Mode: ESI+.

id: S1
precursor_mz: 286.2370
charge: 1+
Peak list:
69.0703 ... 2, 70.0655 ... 5 = C4H8N+, 72.0811 ... 2,
81.0701 ... 3 = C6H9+, 84.0810 ... 3 = C5H10N+, 86.0965 ... 8 = C5H12N+,
95.0856 ... 3 = C7H11+, 109.1011 ... 2 = C8H13+, 128.1073 ... 5 = C7H14NO+,
132.1021 ... 2 = C6H14NO2+, 250.2165 ... 6 = C16H28NO+ (2 H2O lost), 268.2269 ... 45 = C16H30NO2+ (H2O lost),
269.2303 ... 9, 286.2372 ... 100 = C16H32NO3+ precursor
Interpretation: Ion C16H32NO3+, likely [M+H]+ of C16H31NO3; structure open. Eluted at 2.9 min.
Possible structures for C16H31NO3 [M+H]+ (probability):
- 0.13 CC1NC(CCCCCCCCCC(=O)O)CCC1O (in silico)
- 0.87 not listed

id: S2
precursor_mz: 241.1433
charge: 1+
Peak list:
86.0966 ... 14, 95.0856 ... 19 = C7H11+, 105.0700 ... 19 = C8H9+,
107.0857 ... 11 = C8H11+, 119.0858 ... 100 = C9H11+, 121.1014 ... 12,
123.0806 ... 20 = C8H11O+, 159.1169 ... 92 = C12H15+ (CH6O4 lost), 160.1202 ... 14,
161.1325 ... 20 = C12H17+ (CH4O4 lost), 167.0704 ... 23 = C9H11O3+ (C4H10O lost), 177.1276 ... 25 = C12H17O+ (CH2O2 + H2O lost),
205.1226 ... 34 = C13H17O2+ (2 H2O lost), 223.1332 ... 26 = C13H19O3+ (H2O lost)
Interpretation: Level 4: C13H20O4 | [M+H]+. Eluted at 2.9 min.

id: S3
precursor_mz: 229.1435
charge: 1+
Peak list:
81.0700 ... 24 = C6H9+, 91.0542 ... 12 = C7H7+, 105.0700 ... 18 = C8H9+,
107.0856 ... 9 = C8H11+, 119.0857 ... 16 = C9H11+, 121.1013 ... 13,
123.1169 ... 23 = C9H15+, 147.1170 ... 100 = C11H15+ (CH6O4 lost), 148.1203 ... 15,
157.1013 ... 18 = C12H13+ (H8O4 lost), 165.1275 ... 47 = C11H17O+ (CH2O2 + H2O lost), 175.1119 ... 24 = C12H15O+ (3 H2O lost),
193.1227 ... 11 = C12H17O2+ (2 H2O lost), 229.1434 ... 93 = C12H21O4+ precursor
Interpretation: Composition C12H21O4+; not identified further. Eluted at 2.9 min.

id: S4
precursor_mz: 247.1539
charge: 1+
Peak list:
81.0701 ... 18 = C6H9+, 91.0542 ... 9 = C7H7+, 105.0700 ... 12 = C8H9+,
119.0858 ... 12 = C9H11+, 121.1013 ... 10, 123.1170 ... 16 = C9H15+,
147.1171 ... 74 = C11H15+, 148.1204 ... 11, 157.1013 ... 14 = C12H13+ (H10O5 lost),
165.1275 ... 37 = C11H17O+ (CH6O4 lost), 175.1119 ... 20 = C12H15O+ (H8O4 lost), 193.1227 ... 14 = C12H17O2+ (3 H2O lost),
229.1434 ... 100 = C12H21O4+ (H2O lost), 230.1468 ... 18
Interpretation: Ion C12H23O5+, likely [M+H]+ of C12H22O5; structure open. Eluted at 2.9 min.
Possible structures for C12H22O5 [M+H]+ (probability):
- 0.30 3-hydroxydodecanedioic acid, O=C(O)CCCCCCCCC(O)CC(=O)O
- 0.08 6-hydroxydodecanedioic acid, O=C(O)CCCCCC(O)CCCCC(=O)O
- 0.05 5-hydroxydodecanedioic acid, O=C(O)CCCCCCC(O)CCCC(=O)O
- 0.57 not listed

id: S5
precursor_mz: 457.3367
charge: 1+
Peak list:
70.0655 ... 14 = C4H8N+, 72.0811 ... 25 = C4H10N+, 84.0809 ... 8 = C5H10N+,
86.0966 ... 100 = C5H12N+, 87.0998 ... 6, 116.0709 ... 5 = C5H10NO2+,
120.0811 ... 4 = C8H10N+, 130.0867 ... 4 = C6H12NO2+, 132.1022 ... 5 = C6H14NO2+,
185.1652 ... 30 = C10H21N2O+, 199.1810 ... 6 = C11H23N2O+, 213.1601 ... 25 = C11H21N2O2+,
227.1756 ... 6 = C12H23N2O2+, 245.1859 ... 19 = C12H25N2O3+
Interpretation: Ion C23H45N4O5+, likely [M+H]+ of C23H44N4O5; structure open. Eluted at 3.0 min.

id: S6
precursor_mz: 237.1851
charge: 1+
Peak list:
69.0702 ... 8 = C5H9+, 81.0701 ... 31 = C6H9+, 83.0856 ... 8 = C6H11+,
95.0856 ... 100 = C7H11+, 96.0889 ... 8, 97.1012 ... 13 = C7H13+,
107.0856 ... 12 = C8H11+, 109.1013 ... 52 = C8H13+, 121.1014 ... 29,
123.1170 ... 21 = C9H15+, 137.1328 ... 12 = C10H17+, 139.1120 ... 9 = C9H15O+ (C6H10O lost),
177.1640 ... 13 = C13H21+ (C2H4O2 lost), 237.1847 ... 35 = C15H25O2+ precursor
Interpretation: Ion C15H25O2+, likely [M+H]+ of C15H24O2; structure open. Eluted at 3.0 min.

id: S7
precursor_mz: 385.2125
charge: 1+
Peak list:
72.0811 ... 46 = C4H10N+, 86.0965 ... 3, 121.0650 ... 14 = C8H9O+,
149.0599 ... 27 = C9H9O2+, 219.1496 ... 5 = C13H19N2O+, 220.1334 ... 100 = C13H18NO2+,
221.1367 ... 16, 237.1597 ... 67 = C13H21N2O2+, 238.1630 ... 12,
385.2127 ... 25 = C22H29N2O4+ precursor
Interpretation: Composition C22H29N2O4+; not identified further. Eluted at 3.0 min.

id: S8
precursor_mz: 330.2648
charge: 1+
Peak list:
70.0654 ... 38 = C4H8N+, 81.0701 ... 34 = C6H9+, 84.0809 ... 25 = C5H10N+,
86.0965 ... 71 = C5H12N+, 95.0856 ... 30 = C7H11+, 107.0869 ... 33 = C8H11+,
109.1014 ... 31 = C8H13+, 120.0810 ... 23 = C8H10N+, 121.1014 ... 32,
135.1173 ... 26 = C10H15+, 277.2161 ... 36 = C18H29O2+ (2 H2O + NH3 lost), 294.2419 ... 23 = C18H32NO2+ (2 H2O lost),
312.2527 ... 41 = C18H34NO3+ (H2O lost), 330.2634 ... 100 = C18H36NO4+ precursor
Interpretation: Composition C18H36NO4+; not identified further. Eluted at 3.0 min.

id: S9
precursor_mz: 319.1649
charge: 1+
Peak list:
124.0760 ... 5 = C7H10NO+, 148.0760 ... 93 = C9H10NO+, 149.0792 ... 10,
166.0865 ... 100 = C9H12NO2+, 167.0900 ... 11, 176.0708 ... 4 = C10H10NO2+,
194.0817 ... 54 = C10H12NO3+, 195.0851 ... 7, 231.1493 ... 4 = C14H19N2O+ (C3H4O3 lost),
273.1595 ... 27 = C16H21N2O2+ (CH2O2 lost), 274.1629 ... 6, 291.1699 ... 5 = C16H23N2O3+ (CO lost),
301.1538 ... 17 = C17H21N2O3+ (H2O lost), 302.1569 ... 4
Interpretation: Ion C17H23N2O4+, likely [M+H]+ of C17H22N2O4; structure open. Eluted at 3.0 min.

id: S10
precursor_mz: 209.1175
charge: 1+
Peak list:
67.0546 ... 26 = C5H7+, 81.0700 ... 19 = C6H9+, 83.0493 ... 54 = C5H7O+,
93.0699 ... 25 = C7H9+, 107.0856 ... 18 = C8H11+, 111.0442 ... 100 = C6H7O2+ (C6H10O lost),
111.0806 ... 41 = C7H11O+ (C5H6O2 lost), 121.1013 ... 23, 135.1170 ... 25 = C10H15+ (C2H2O3 lost),
145.1014 ... 21 = C11H13+ (CH2O2 + H2O lost), 153.1275 ... 41 = C10H17O+ (C2O2 lost), 163.1117 ... 42 = C11H15O+ (CH2O2 lost),
181.1224 ... 21 = C11H17O2+ (CO lost), 191.1069 ... 21 = C12H15O2+ (H2O lost)
Interpretation: Composition C12H17O3+; not identified further. Eluted at 3.1 min.

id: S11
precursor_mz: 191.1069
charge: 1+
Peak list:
91.0542 ... 15 = C7H7+, 93.0700 ... 18 = C7H9+ (C5H6O2 lost), 107.0856 ... 21 = C8H11+ (C4H4O2 lost),
119.0857 ... 17 = C9H11+ (C3H4O2 lost), 121.1013 ... 22, 131.0858 ... 25 = C10H11+ (C2H4O2 lost),
135.1170 ... 21 = C10H15+ (C2O2 lost), 145.1014 ... 43 = C11H13+ (CH2O2 lost), 147.1169 ... 15 = C11H15+ (CO2 lost),
149.0963 ... 15 = C10H13O+ (C2H2O lost), 163.1117 ... 100 = C11H15O+ (CO lost), 164.1153 ... 14,
173.0963 ... 34 = C12H13O+ (H2O lost), 191.1069 ... 76 = C12H15O2+ precursor
Interpretation: Composition C12H15O2+; not identified further. Eluted at 3.1 min.

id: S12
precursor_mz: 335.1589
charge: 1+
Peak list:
81.0701 ... 6 = C6H9+, 86.0965 ... 10 = C5H12N+, 107.0855 ... 7 = C8H11+,
109.1013 ... 7 = C8H13+, 210.1127 ... 14 = C11H16NO3+, 229.1340 ... 9 = C14H17N2O+,
243.1127 ... 12 = C14H15N2O2+ (C3H8O3 lost), 257.1282 ... 100 = C15H17N2O2+ (C2H6O3 lost), 258.1315 ... 19,
285.1228 ... 75 = C16H17N2O3+ (CH6O2 lost), 286.1263 ... 18, 302.1617 ... 16,
303.1334 ... 62 = C16H19N2O4+ (CH4O lost), 304.1367 ... 13
Interpretation: Ion C17H23N2O5+, likely [M+H]+ of C17H22N2O5; structure open. Eluted at 3.1 min.

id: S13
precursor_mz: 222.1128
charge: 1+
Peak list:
67.0546 ... 10 = C5H7+, 81.0700 ... 11 = C6H9+, 82.0653 ... 41 = C5H8N+,
94.0652 ... 20 = C6H8N+, 95.0493 ... 12 = C6H7O+, 110.0602 ... 44 = C6H8NO+,
113.0599 ... 15 = C6H9O2+, 138.0553 ... 100 = C7H8NO2+ (C5H8O lost), 148.1122 ... 32 = C10H14N+ (C2H2O3 lost),
155.9749 ... 14, 194.1180 ... 73 = C11H16NO2+ (CO lost), 195.1215 ... 11,
200.9726 ... 12, 222.1132 ... 12 = C12H16NO3+ precursor
Interpretation: Composition C12H16NO3+; not identified further. Eluted at 3.1 min.

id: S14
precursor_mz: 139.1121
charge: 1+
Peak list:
55.0548 ... 14 = C4H7+ (C5H8O lost), 56.9653 ... 7, 67.0545 ... 4,
69.0702 ... 100 = C5H9+ (C4H6O lost), 70.0735 ... 7, 81.0701 ... 10 = C6H9+ (C3H6O lost),
93.0699 ... 8 = C7H9+ (C2H6O lost), 95.0855 ... 7 = C7H11+ (C2H4O lost), 97.0648 ... 6 = C6H9O+ (C3H6 lost),
111.1170 ... 6 = C8H15+ (CO lost), 116.9650 ... 6, 116.9737 ... 5,
121.1014 ... 6, 139.1120 ... 17 = C9H15O+ precursor
Interpretation: Composition C9H15O+; not identified further. Eluted at 3.2 min.

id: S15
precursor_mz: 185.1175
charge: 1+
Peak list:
55.0547 ... 10 = C4H7+, 69.0702 ... 100 = C5H9+, 70.0736 ... 8,
81.0700 ... 7 = C6H9+, 85.0285 ... 5 = C4H5O2+, 88.0217 ... 7,
97.0651 ... 6 = C6H9O+ (C4H8O2 lost), 97.1013 ... 6 = C7H13+ (C3H4O3 lost), 111.1170 ... 22 = C8H15+ (C2H2O3 lost),
121.1013 ... 8, 126.0552 ... 6, 139.1120 ... 10 = C9H15O+ (CH2O2 lost),
163.1149 ... 6, 163.9403 ... 5
Interpretation: Composition C10H17O3+; not identified further. Eluted at 3.2 min.

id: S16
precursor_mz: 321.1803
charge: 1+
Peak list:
55.0547 ... 10 = C4H7+, 83.0857 ... 22 = C6H11+, 108.0809 ... 54 = C7H10N+,
126.0916 ... 46 = C7H12NO+, 136.0759 ... 16 = C8H10NO+, 150.0915 ... 77 = C9H12NO+,
151.0950 ... 9, 168.1021 ... 100 = C9H14NO2+, 169.1056 ... 12,
178.0864 ... 59 = C10H12NO2+, 196.0973 ... 29 = C10H14NO3+, 275.1750 ... 33 = C16H23N2O2+ (CH2O2 lost),
303.1696 ... 29 = C17H23N2O3+ (H2O lost), 321.1816 ... 9 = C17H25N2O4+ precursor
Interpretation: Ion C17H25N2O4+, likely [M+H]+ of C17H24N2O4; structure open. Eluted at 3.2 min.

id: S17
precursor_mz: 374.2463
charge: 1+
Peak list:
70.0655 ... 13 = C4H8N+, 81.0700 ... 6 = C6H9+, 86.0965 ... 8 = C5H12N+,
95.0855 ... 5 = C7H11+, 109.1014 ... 4, 110.0714 ... 17 = C5H8N3+,
116.0708 ... 5 = C5H10NO2+, 121.1014 ... 4, 156.0768 ... 76 = C6H10N3O2+,
157.0810 ... 6, 216.1231 ... 5, 219.1745 ... 100 = C15H23O+,
220.1778 ... 18, 374.2451 ... 9 = C21H32N3O3+ precursor
Interpretation: Ion C21H32N3O3+, likely [M+H]+ of C21H31N3O3; structure open. Likely class: Carboxylic acids and derivatives. Eluted at 3.2 min.
Possible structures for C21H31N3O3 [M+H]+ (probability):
- 0.20 CC(C)(C)c1cc(CNC(Cc2cnc[nH]2)C(=O)O)cc(C(C)(C)C)c1O (in silico)
- 0.80 not listed

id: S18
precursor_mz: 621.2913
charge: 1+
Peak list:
140.0708 ... 61 = C7H10NO2+, 148.0759 ... 63 = C9H10NO+, 164.0706 ... 67 = C9H10NO2+,
166.0863 ... 90 = C9H12NO2+, 287.1383 ... 45 = C16H19N2O3+, 297.1225 ... 28 = C17H17N2O3+,
311.1382 ... 100, 312.1436 ... 37, 313.1531 ... 55,
337.1178 ... 40 = C19H17N2O4+, 338.1241 ... 25 = C16H20NO7+, 339.1336 ... 47 = C19H19N2O4+,
436.2234 ... 40 = C25H30N3O4+, 452.2184 ... 49
Interpretation: Ion C33H41N4O8+, likely [M+H]+ of C33H40N4O8; structure open. Likely class: Tetrapyrroles and derivatives. Eluted at 3.2 min.

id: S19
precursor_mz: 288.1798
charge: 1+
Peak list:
81.0701 ... 19 = C6H9+, 93.0699 ... 17 = C7H9+, 105.0701 ... 14 = C8H9+,
107.0857 ... 18 = C8H11+, 123.1170 ... 20 = C9H15+, 147.1171 ... 63 = C11H15+,
165.1276 ... 100 = C11H17O+, 166.1310 ... 14, 183.1382 ... 22 = C11H19O2+,
193.1227 ... 22 = C12H17O2+ (C2H9NO3 lost), 217.1225 ... 17 = C14H17O2+ (H9NO3 lost), 229.1441 ... 46 = C12H21O4+ (C2H5NO lost),
235.1328 ... 21 = C14H19O3+ (2 H2O + NH3 lost), 253.1432 ... 28 = C14H21O4+ (H2O + NH3 lost)
Interpretation: Ion C14H26NO5+, likely [M+NH4]+ of C14H22O5; structure open. Eluted at 3.2 min.

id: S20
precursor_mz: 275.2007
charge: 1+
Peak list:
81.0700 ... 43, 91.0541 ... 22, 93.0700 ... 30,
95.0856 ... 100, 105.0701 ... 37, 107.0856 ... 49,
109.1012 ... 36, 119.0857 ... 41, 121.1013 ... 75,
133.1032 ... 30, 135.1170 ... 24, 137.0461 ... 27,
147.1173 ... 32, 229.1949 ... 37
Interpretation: Not annotated. Eluted at 3.2 min.

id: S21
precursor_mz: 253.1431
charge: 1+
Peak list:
81.0700 ... 10 = C6H9+, 105.0700 ... 18 = C8H9+, 107.0856 ... 14 = C8H11+,
109.0649 ... 7 = C7H9O+, 121.1013 ... 13, 123.1170 ... 27 = C9H15+,
147.1170 ... 82 = C11H15+, 148.1203 ... 13, 165.1275 ... 100 = C11H17O+ (C3H4O3 lost),
166.1308 ... 16, 183.1383 ... 15 = C11H19O2+ (C3H2O2 lost), 193.1227 ... 13 = C12H17O2+ (C2H4O2 lost),
229.1434 ... 17, 235.1328 ... 7 = C14H19O3+ (H2O lost)
Interpretation: Composition C14H21O4+; not identified further. Eluted at 3.2 min.

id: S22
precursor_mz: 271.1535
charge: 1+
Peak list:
105.0700 ... 13 = C8H9+, 107.0856 ... 12 = C8H11+, 121.1014 ... 9,
123.1170 ... 18 = C9H15+, 147.1170 ... 67 = C11H15+, 148.1204 ... 9,
165.1275 ... 100 = C11H17O+, 166.1308 ... 13, 183.1382 ... 21 = C11H19O2+ (C3H4O3 lost),
193.1227 ... 16 = C12H17O2+ (C2H6O3 lost), 217.1224 ... 13 = C14H17O2+ (3 H2O lost), 229.1434 ... 41 = C12H21O4+ (C2H2O lost),
235.1329 ... 17 = C14H19O3+ (2 H2O lost), 253.1433 ... 24 = C14H21O4+ (H2O lost)
Interpretation: Ion C14H23O5+, likely [M+H]+ of C14H22O5; structure open. Eluted at 3.3 min.

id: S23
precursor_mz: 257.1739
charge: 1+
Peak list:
97.0649 ... 21 = C6H9O+, 113.0598 ... 16 = C6H9O2+, 123.0443 ... 100 = C7H7O2+,
125.0599 ... 10 = C7H9O2+, 131.0494 ... 20 = C9H7O+, 149.0599 ... 23,
161.1326 ... 11 = C12H17+ (C2H8O4 lost), 182.0968 ... 10, 193.1591 ... 70 = C13H21O+ (CH2O2 + H2O lost),
194.1626 ... 12, 221.1537 ... 50 = C14H21O2+ (2 H2O lost), 222.1572 ... 11,
228.1020 ... 13, 239.1639 ... 19 = C14H23O3+ (H2O lost)
Interpretation: Ion C14H25O4+, likely [M+H]+ of C14H24O4; structure open. Eluted at 3.3 min.

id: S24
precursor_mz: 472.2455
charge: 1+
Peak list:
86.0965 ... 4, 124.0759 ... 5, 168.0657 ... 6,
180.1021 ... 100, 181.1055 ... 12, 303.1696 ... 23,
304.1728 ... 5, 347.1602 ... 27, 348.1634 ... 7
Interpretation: No confident match or formula. Eluted at 3.3 min.

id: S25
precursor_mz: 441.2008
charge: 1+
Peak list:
86.0965 ... 3, 145.0287 ... 20 = C9H5O2+, 177.0549 ... 100 = C10H9O3+ feruloyl acylium,
178.0582 ... 12, 248.1277 ... 4 = C14H18NO3+ (*CCCCNC(=O)C=Cc1ccc(O)c(OC)c1), 265.1545 ... 28 = C14H21N2O3+ (*NCCCCNC(=O)C=Cc1ccc(O)c(OC)c1),
266.1574 ... 5
Interpretation: Putatively Diferuloyl putrescine (C24H28N2O6, [M+H]+): COc1cc(C=CC(=O)NCCCCNC(=O)C=Cc2ccc(O)c(OC)c2)ccc1O. Belongs to Phenols. Eluted at 3.3 min.

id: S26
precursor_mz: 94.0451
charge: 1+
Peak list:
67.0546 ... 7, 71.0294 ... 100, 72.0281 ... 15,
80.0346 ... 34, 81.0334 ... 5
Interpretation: Unassigned. Eluted at 3.4 min.

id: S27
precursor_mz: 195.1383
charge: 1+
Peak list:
57.0704 ... 18 = C4H9+, 79.0545 ... 61 = C6H7+, 81.0701 ... 11 = C6H9+,
83.0493 ... 17 = C5H7O+, 93.0700 ... 61 = C7H9+, 97.0649 ... 10 = C6H9O+ (C6H10O lost),
107.0857 ... 26 = C8H11+ (C4H8O2 lost), 125.0600 ... 31 = C7H9O2+ (C5H10 lost), 133.1015 ... 17 = C10H13+ (C2H6O2 lost),
135.1171 ... 100 = C10H15+ (C2H4O2 lost), 136.1223 ... 13, 139.0756 ... 16 = C8H11O2+ (C4H8 lost),
149.1347 ... 10, 164.0307 ... 13
Interpretation: Composition C12H19O2+; not identified further. Eluted at 3.4 min.

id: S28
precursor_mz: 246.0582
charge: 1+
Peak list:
86.0965 ... 3, 133.1014 ... 3, 145.0650 ... 3 = C10H9O+,
159.0806 ... 4 = C11H11O+ (C2HNOS lost), 173.0838 ... 4, 176.0531 ... 4 = C10H10NS+ (C3H2O2 lost),
186.0916 ... 3 = C12H12NO+ (COS lost), 204.0479 ... 17 = C11H10NOS+ (C2H2O lost), 205.0512 ... 3,
212.0708 ... 26 = C13H10NO2+ (H2S lost), 213.0770 ... 8, 228.0478 ... 24 = C13H10NOS+ (H2O lost),
229.0512 ... 4, 246.0582 ... 100 = C13H12NO2S+ precursor
Interpretation: Ion C13H12NO2S+, likely [M+H]+ of C13H11NO2S; structure open. Eluted at 3.5 min.

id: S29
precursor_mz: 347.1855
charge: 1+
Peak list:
107.0857 ... 8 = C8H11+, 159.0805 ... 11 = C11H11O+, 161.0598 ... 11 = C10H9O2+,
201.0914 ... 100 = C13H13O2+, 202.0947 ... 19, 213.0913 ... 9 = C14H13O2+,
227.1069 ... 11 = C15H15O2+, 253.0856 ... 11, 267.1740 ... 24 = C19H23O+ (CH4O4 lost),
283.1688 ... 12 = C19H23O2+ (CH2O2 + H2O lost), 329.1745 ... 58 = C20H25O4+ (H2O lost), 330.1771 ... 15,
331.1896 ... 8, 347.1854 ... 9 = C20H27O5+ precursor
Interpretation: Composition C20H27O5+; not identified further. Eluted at 3.5 min.

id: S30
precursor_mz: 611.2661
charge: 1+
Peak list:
70.0655 ... 20 = C4H8N+, 86.0965 ... 33 = C5H12N+, 126.0222 ... 66 = C2H8NO3S+,
180.1020 ... 25 = C10H14NO2+, 208.0641 ... 26 = C7H14NO4S+, 335.2364 ... 61,
336.2399 ... 18, 353.2475 ... 34, 460.2523 ... 33,
462.2669 ... 20, 478.2626 ... 100, 479.2655 ... 26,
496.2743 ... 34 = C23H46NO6S2+, 514.2845 ... 32 = C26H44NO7S+ (H3NO3S lost)
Interpretation: Composition C26H47N2O10S2+; not identified further. Another ion of the same compound would help confirm this. Eluted at 3.5 min.

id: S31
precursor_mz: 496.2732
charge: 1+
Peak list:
86.0965 ... 14 = C5H12N+, 95.0856 ... 14 = C7H11+, 110.0715 ... 14,
126.0222 ... 100 = C2H8NO3S+, 133.1014 ... 13 = C10H13+, 208.0641 ... 24 = C7H14NO4S+,
211.1482 ... 13 = C16H19+, 229.1590 ... 14 = C16H21O+, 243.1739 ... 14 = C17H23O+,
335.2368 ... 28 = C24H31O+, 337.2530 ... 13 = C24H33O+, 353.2475 ... 29 = C24H33O2+,
462.2684 ... 16, 478.2620 ... 26 = C26H40NO5S+ (H2O lost)
Interpretation: Composition C26H42NO6S+; not identified further. Likely class: Steroids and steroid derivatives. Eluted at 3.6 min.

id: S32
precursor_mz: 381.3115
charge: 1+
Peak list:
67.0546 ... 6 = C5H7+, 72.0811 ... 100 = C4H10N+, 81.0701 ... 9 = C6H9+,
89.1074 ... 71 = C4H13N2+, 95.0856 ... 9 = C7H11+, 98.0601 ... 10 = C5H8NO+,
115.0867 ... 7 = C5H11N2O+, 229.1952 ... 10, 257.1898 ... 7,
292.2264 ... 6 = C18H30NO2+ (C4H11NO lost), 346.2734 ... 14 = C22H36NO2+ (H2O + NH3 lost), 363.3007 ... 39 = C22H39N2O2+ (H2O lost),
364.3060 ... 13, 381.3098 ... 25 = C22H41N2O3+ precursor
Interpretation: Ion C22H41N2O3+, likely [M+H]+ of C22H40N2O3; structure open. Eluted at 3.6 min.
Possible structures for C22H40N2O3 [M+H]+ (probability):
- 0.11 CCCCCC(O)C=CC1CCC(=O)C1CCCCC(=O)NCCCCN (in silico)
- 0.89 not listed

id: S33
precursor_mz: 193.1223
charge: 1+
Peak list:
58.0657 ... 27, 67.0546 ... 22 = C5H7+, 81.0701 ... 33 = C6H9+,
91.0543 ... 30 = C7H7+, 93.0709 ... 27 = C7H9+, 105.0712 ... 23 = C8H9+ (C4H8O2 lost),
119.0857 ... 26 = C9H11+ (C3H6O2 lost), 133.1031 ... 58, 135.0444 ... 100 = C8H7O2+ (C4H10 lost),
135.1188 ... 26, 147.1170 ... 83 = C11H15+ (CH2O2 lost), 157.1013 ... 48 = C12H13+ (2 H2O lost),
175.1120 ... 65 = C12H15O+ (H2O lost), 193.1228 ... 66 = C12H17O2+ precursor
Interpretation: Composition C12H17O2+; not identified further. Eluted at 3.6 min.

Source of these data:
Species: Mus musculus
MS platform: Q-Exactive
Preparation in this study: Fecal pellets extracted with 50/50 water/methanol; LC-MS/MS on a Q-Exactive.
Dose: 8 weeks
Extract: 50/50 water/methanol
Medium: high-fat diet
Time: collection 1
Cage: 3
Latitude and longitude as deposited: 32.84 N, 117.26 W
Treatment: room air control
Material: feces
Genotype: LDLR knockout
Setting: On counter
Project: Mouse Fecal Metabolites
Keywords: Mouse, Fecal, Feces
